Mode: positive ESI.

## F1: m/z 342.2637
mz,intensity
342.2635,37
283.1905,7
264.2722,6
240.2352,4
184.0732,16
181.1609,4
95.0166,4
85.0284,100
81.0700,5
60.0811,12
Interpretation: acylcarnitine; CAR 12:1; C19H35NO4; [M+H]+. Elutes at 4.3 min.
Peaks: m/z 60.0811 C3H10N+; m/z 81.0700 C6H9+; m/z 85.0284 C4H5O2+; m/z 184.0732 C9H12O4+•; m/z 283.1905 C16H27O4+ (C3H9N lost); m/z 342.2635 precursor

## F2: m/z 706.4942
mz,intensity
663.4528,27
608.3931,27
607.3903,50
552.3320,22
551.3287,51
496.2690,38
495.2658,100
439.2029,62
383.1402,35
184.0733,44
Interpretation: Not annotated. Elutes at 7.2 min.

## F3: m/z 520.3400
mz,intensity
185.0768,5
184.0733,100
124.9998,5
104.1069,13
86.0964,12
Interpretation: [M+H]+ of LPC 18:2, C26H50NO7P (rule-based lipid annotation). Elutes at 7.7 min.
Peaks: m/z 86.0964 C5H12N+; m/z 104.1069 C5H14NO+; m/z 124.9998 C2H6O4P+; m/z 184.0733 C5H15NO4P+

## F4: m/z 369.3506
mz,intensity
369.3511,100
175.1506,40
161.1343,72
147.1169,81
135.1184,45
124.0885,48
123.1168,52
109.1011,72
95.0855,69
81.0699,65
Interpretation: Composition C27H45+; not identified further. Class: Steroids and steroid derivatives. Elutes at 4.2 min.
Candidates, with the chance of each: Cholestan-3-One, CC(C)CCCC(C)C1CCC2C3CCC4CC(=O)CCC4(C)C3CCC12C as [M+H-H2O]+ (0.18); 5-beta-cholestan-3-beta,6-beta-diol, CC(C)CCCC(C)C1CCC2C3CC(O)C4CC(O)CCC4(C)C3CCC12C as [M+H-2H2O]+ (0.07); 5beta-cholestane-3alpha,7alpha-diol, CC(C)CCCC(C)C1CCC2C3C(O)CC4CC(O)CCC4(C)C3CCC12C as [M+H-2H2O]+ (0.06); 5alpha-Hydroxycholesterol, CC(C)CCCC(C)C1CCC2C3CCC4(O)CC(O)CCC4(C)C3CCC12C as [M+H-2H2O]+ (0.06); CC(C)CCCC(C)C1CCC2C3CCC4CC(O)CC(O)C4(C)C3CCC12C as [M+H-2H2O]+ (0.05); none of these (0.58)
Peaks: m/z 81.0699 C6H9+; m/z 95.0855 C7H11+; m/z 109.1011 C8H13+; m/z 123.1168 C9H15+; m/z 147.1169 C11H15+; m/z 369.3511 precursor

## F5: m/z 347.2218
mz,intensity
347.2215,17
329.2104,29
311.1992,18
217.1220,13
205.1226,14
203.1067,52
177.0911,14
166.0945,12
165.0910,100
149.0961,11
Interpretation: Composition C21H31O4+; not identified further. Elutes at 4.0 min.
Peaks: m/z 149.0961 C10H13O+; m/z 165.0910 C10H13O2+; m/z 177.0911 C11H13O2+; m/z 203.1067 C13H15O2+; m/z 205.1226 C13H17O2+; m/z 217.1220 C14H17O2+; m/z 311.1992 C21H27O2+ (2 H2O lost); m/z 329.2104 C21H29O3+ (H2O lost); m/z 347.2215 precursor

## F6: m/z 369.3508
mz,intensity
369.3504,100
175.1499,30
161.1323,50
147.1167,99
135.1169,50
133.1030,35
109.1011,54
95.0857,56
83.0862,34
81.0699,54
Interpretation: Composition C27H45+; not identified further. Class: Steroids and steroid derivatives. Elutes at 7.0 min.
Peaks: m/z 81.0699 C6H9+; m/z 83.0862 C6H11+; m/z 95.0857 C7H11+; m/z 109.1011 C8H13+; m/z 135.1169 C10H15+; m/z 147.1167 C11H15+; m/z 161.1323 C12H17+; m/z 369.3504 precursor

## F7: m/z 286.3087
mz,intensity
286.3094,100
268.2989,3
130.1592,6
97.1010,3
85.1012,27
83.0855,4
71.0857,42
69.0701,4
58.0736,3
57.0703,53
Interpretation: Ion C18H40NO+, likely [M+H]+ of C18H39NO; structure open. Elutes at 5.5 min.
Peaks: m/z 57.0703 C4H9+; m/z 69.0701 C5H9+; m/z 71.0857 C5H11+; m/z 83.0855 C6H11+; m/z 85.1012 C6H13+; m/z 97.1010 C7H13+; m/z 130.1592 C8H20N+; m/z 268.2989 C18H38N+ (H2O lost); m/z 286.3094 precursor

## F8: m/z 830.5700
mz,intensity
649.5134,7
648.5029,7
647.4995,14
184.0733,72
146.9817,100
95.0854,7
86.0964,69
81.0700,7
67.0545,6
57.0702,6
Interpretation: Ion C46H82NNaO8P+, likely [M+Na]+ of C46H82NO8P; structure open. Class: Glycerophospholipids. Elutes at 6.2 min.
Peaks: m/z 57.0702 C4H9+; m/z 67.0545 C5H7+; m/z 81.0700 C6H9+; m/z 86.0964 C5H12N+; m/z 95.0854 C7H11+; m/z 146.9817 C2H5NaO4P+

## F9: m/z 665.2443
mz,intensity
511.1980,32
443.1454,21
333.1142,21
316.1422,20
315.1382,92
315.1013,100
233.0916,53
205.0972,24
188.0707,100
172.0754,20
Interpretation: Unknown. Elutes at 3.8 min.

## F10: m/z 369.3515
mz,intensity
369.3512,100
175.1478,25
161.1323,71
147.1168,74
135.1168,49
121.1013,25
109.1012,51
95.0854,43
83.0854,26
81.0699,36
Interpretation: Composition C27H45+; not identified further. Class: Steroids and steroid derivatives. Elutes at 8.3 min.
Peaks: m/z 81.0699 C6H9+; m/z 83.0854 C6H11+; m/z 95.0854 C7H11+; m/z 109.1012 C8H13+; m/z 121.1013 C9H13+; m/z 135.1168 C10H15+; m/z 147.1168 C11H15+; m/z 161.1323 C12H17+; m/z 175.1478 C13H19+; m/z 369.3512 precursor

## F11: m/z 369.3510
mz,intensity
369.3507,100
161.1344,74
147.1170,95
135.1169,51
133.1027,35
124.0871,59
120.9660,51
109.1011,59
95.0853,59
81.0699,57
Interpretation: Composition C27H45+; not identified further. Class: Steroids and steroid derivatives. Elutes at 4.3 min.
Candidates, with the chance of each: Cholestan-3-One, CC(C)CCCC(C)C1CCC2C3CCC4CC(=O)CCC4(C)C3CCC12C as [M+H-H2O]+ (0.18); 5-beta-cholestan-3-beta,6-beta-diol, CC(C)CCCC(C)C1CCC2C3CC(O)C4CC(O)CCC4(C)C3CCC12C as [M+H-2H2O]+ (0.07); 5beta-cholestane-3alpha,7alpha-diol, CC(C)CCCC(C)C1CCC2C3C(O)CC4CC(O)CCC4(C)C3CCC12C as [M+H-2H2O]+ (0.06); 5alpha-Hydroxycholesterol, CC(C)CCCC(C)C1CCC2C3CCC4(O)CC(O)CCC4(C)C3CCC12C as [M+H-2H2O]+ (0.06); CC(C)CCCC(C)C1CCC2C3CCC4CC(O)CC(O)C4(C)C3CCC12C as [M+H-2H2O]+ (0.05); none of these (0.58)
Peaks: m/z 81.0699 C6H9+; m/z 95.0853 C7H11+; m/z 109.1011 C8H13+; m/z 135.1169 C10H15+; m/z 147.1170 C11H15+; m/z 369.3507 precursor

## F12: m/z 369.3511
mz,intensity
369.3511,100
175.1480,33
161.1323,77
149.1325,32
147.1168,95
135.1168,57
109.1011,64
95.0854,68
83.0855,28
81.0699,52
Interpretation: Composition C27H45+; not identified further. Class: Steroids and steroid derivatives. Elutes at 6.8 min.
Peaks: m/z 81.0699 C6H9+; m/z 83.0855 C6H11+; m/z 95.0854 C7H11+; m/z 109.1011 C8H13+; m/z 135.1168 C10H15+; m/z 147.1168 C11H15+; m/z 149.1325 C11H17+; m/z 161.1323 C12H17+; m/z 175.1480 C13H19+; m/z 369.3511 precursor

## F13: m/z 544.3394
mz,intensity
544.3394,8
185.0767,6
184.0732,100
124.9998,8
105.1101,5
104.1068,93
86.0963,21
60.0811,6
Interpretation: Lipid: LPC 20:4 (C28H50NO7P, [M+H]+). The chain is known only by its carbons and double bonds. Elutes at 5.0 min.
Peaks: m/z 60.0811 C3H10N+; m/z 86.0963 C5H12N+; m/z 104.1068 C5H14NO+; m/z 124.9998 C2H6O4P+; m/z 184.0732 C5H15NO4P+; m/z 544.3394 precursor

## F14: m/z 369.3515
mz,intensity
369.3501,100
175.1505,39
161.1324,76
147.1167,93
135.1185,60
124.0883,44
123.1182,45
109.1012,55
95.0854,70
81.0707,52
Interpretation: Composition C27H45+; not identified further. Class: Steroids and steroid derivatives. Elutes at 4.0 min.
Peaks: m/z 81.0707 C6H9+; m/z 95.0854 C7H11+; m/z 109.1012 C8H13+; m/z 147.1167 C11H15+; m/z 161.1324 C12H17+; m/z 369.3501 precursor

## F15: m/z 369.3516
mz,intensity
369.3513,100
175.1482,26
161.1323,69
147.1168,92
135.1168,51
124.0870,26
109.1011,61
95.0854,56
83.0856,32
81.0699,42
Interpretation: Composition C27H45+; not identified further. Class: Steroids and steroid derivatives. Elutes at 7.9 min.
Peaks: m/z 81.0699 C6H9+; m/z 83.0856 C6H11+; m/z 95.0854 C7H11+; m/z 109.1011 C8H13+; m/z 135.1168 C10H15+; m/z 147.1168 C11H15+; m/z 161.1323 C12H17+; m/z 175.1482 C13H19+; m/z 369.3513 precursor

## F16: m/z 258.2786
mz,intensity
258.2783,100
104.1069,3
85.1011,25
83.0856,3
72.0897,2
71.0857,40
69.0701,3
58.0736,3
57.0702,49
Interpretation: Composition C16H36NO+; not identified further. Elutes at 5.1 min.
Peaks: m/z 57.0702 C4H9+; m/z 69.0701 C5H9+; m/z 71.0857 C5H11+; m/z 83.0856 C6H11+; m/z 85.1011 C6H13+; m/z 104.1069 C5H14NO+; m/z 258.2783 precursor

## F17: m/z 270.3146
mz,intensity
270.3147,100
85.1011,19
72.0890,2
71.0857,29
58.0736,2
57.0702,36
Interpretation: Composition C18H40N+; not identified further. Class: Organonitrogen compounds. Elutes at 5.2 min.
Peaks: m/z 57.0702 C4H9+; m/z 71.0857 C5H11+; m/z 85.1011 C6H13+; m/z 270.3147 precursor

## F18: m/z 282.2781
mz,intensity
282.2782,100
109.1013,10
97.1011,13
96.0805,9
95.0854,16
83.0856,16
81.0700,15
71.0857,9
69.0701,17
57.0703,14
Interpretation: Composition C18H36NO+; not identified further. Elutes at 5.8 min.
Peaks: m/z 57.0703 C4H9+; m/z 69.0701 C5H9+; m/z 71.0857 C5H11+; m/z 81.0700 C6H9+; m/z 83.0856 C6H11+; m/z 95.0854 C7H11+; m/z 96.0805 C6H10N+; m/z 97.1011 C7H13+; m/z 109.1013 C8H13+; m/z 282.2782 precursor

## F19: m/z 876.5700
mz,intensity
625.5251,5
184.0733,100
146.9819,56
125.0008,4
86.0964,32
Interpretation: No confident match or formula. Elutes at 6.6 min.

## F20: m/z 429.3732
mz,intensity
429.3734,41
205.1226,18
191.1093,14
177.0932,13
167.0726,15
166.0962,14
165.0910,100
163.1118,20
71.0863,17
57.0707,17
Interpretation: Composition C29H49O2+; not identified further. Class: Prenol lipids. Elutes at 6.5 min.
Candidates for C29H48O2 [M+H]+, with the chance of each: Cc1c(C)c2c(c(C)c1O)CCC(C)(C=CCC(C)CCCC(C)CCCC(C)C)O2 (0.26); none of these (0.74)
Peaks: m/z 57.0707 C4H9+; m/z 71.0863 C5H11+; m/z 163.1118 C11H15O+; m/z 165.0910 C10H13O2+; m/z 205.1226 C13H17O2+; m/z 429.3734 precursor

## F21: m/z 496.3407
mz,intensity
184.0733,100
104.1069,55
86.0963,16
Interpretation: LPC 16:0, C24H50NO7P, [M+H]+; lysophosphatidylcholine by its class-specific fragments. Branching and the place of the chain on the backbone are not determined. Elutes at 4.5 min.
Peaks: m/z 86.0963 C5H12N+; m/z 104.1069 C5H14NO+; m/z 184.0733 C5H15NO4P+

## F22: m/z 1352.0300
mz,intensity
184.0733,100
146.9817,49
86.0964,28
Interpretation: No confident match or formula. Elutes at 5.9 min.

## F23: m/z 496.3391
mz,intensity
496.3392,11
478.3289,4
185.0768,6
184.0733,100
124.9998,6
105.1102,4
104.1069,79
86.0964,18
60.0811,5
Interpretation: Fragments are those of a lysophosphatidylcholine. Mass fits LPC 16:0, C24H50NO7P, as [M+H]+. The spectrum gives chain length, not branching or attachment site. Elutes at 5.4 min.
Peaks: m/z 60.0811 C3H10N+; m/z 86.0964 C5H12N+; m/z 104.1069 C5H14NO+; m/z 124.9998 C2H6O4P+; m/z 184.0733 C5H15NO4P+; m/z 478.3289 C24H49NO6P+ (H2O lost); m/z 496.3392 precursor

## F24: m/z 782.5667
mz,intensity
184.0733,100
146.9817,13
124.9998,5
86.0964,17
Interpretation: Composition C42H82NNaO8P+; not identified further. Class: Glycerophospholipids. Elutes at 6.5 min.
Peaks: m/z 86.0964 C5H12N+; m/z 146.9817 C2H5NaO4P+

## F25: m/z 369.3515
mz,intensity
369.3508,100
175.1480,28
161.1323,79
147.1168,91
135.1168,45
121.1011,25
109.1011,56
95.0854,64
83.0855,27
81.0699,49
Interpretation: Composition C27H45+; not identified further. Class: Steroids and steroid derivatives. Elutes at 8.1 min.
Peaks: m/z 81.0699 C6H9+; m/z 83.0855 C6H11+; m/z 95.0854 C7H11+; m/z 109.1011 C8H13+; m/z 121.1011 C9H13+; m/z 135.1168 C10H15+; m/z 147.1168 C11H15+; m/z 161.1323 C12H17+; m/z 175.1480 C13H19+; m/z 369.3508 precursor

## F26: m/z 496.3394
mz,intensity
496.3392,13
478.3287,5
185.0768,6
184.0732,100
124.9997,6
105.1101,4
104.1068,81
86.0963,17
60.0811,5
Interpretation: LPC 16:0, C24H50NO7P, [M+H]+; lysophosphatidylcholine by its class-specific fragments. Elutes at 5.2 min.
Peaks: m/z 60.0811 C3H10N+; m/z 86.0963 C5H12N+; m/z 104.1068 C5H14NO+; m/z 124.9997 C2H6O4P+; m/z 184.0732 C5H15NO4P+; m/z 478.3287 C24H49NO6P+ (H2O lost); m/z 496.3392 precursor

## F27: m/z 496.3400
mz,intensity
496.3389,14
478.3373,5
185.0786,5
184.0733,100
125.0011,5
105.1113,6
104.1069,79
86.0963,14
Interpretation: LPC 16:0, C24H50NO7P, [M+H]+; lysophosphatidylcholine by its class-specific fragments. Elutes at 5.8 min.
Peaks: m/z 86.0963 C5H12N+; m/z 104.1069 C5H14NO+; m/z 184.0733 C5H15NO4P+; m/z 496.3389 precursor

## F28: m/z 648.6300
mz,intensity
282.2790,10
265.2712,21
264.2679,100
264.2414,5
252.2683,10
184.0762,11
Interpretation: ceramide; Cer 18:1;O2/24:1; C42H81NO3; [M+H]+. Elutes at 6.4 min.
Peaks: m/z 252.2683 C17H34N+; m/z 264.2679 C18H34N+; m/z 282.2790 C18H36NO+

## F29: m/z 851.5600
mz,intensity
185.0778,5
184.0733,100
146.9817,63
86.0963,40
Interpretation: No annotation. Elutes at 7.6 min.

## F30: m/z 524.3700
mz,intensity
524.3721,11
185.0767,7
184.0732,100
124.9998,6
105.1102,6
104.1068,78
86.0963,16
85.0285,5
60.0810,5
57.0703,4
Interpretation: Lipid: LPC 18:0 (C26H54NO7P, [M+H]+). Branching and the place of the chain on the backbone are not determined. Elutes at 5.7 min.
Peaks: m/z 57.0703 C4H9+; m/z 60.0810 C3H10N+; m/z 85.0285 C4H5O2+; m/z 86.0963 C5H12N+; m/z 104.1068 C5H14NO+; m/z 124.9998 C2H6O4P+; m/z 184.0732 C5H15NO4P+; m/z 524.3721 precursor

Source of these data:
Source: Homo sapiens
Instrument: Q Exactive
Preparation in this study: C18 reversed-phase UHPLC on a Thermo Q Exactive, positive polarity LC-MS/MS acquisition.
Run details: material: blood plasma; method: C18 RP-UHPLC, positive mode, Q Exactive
Data set: ONR HumanStudy
Tags: Sleep
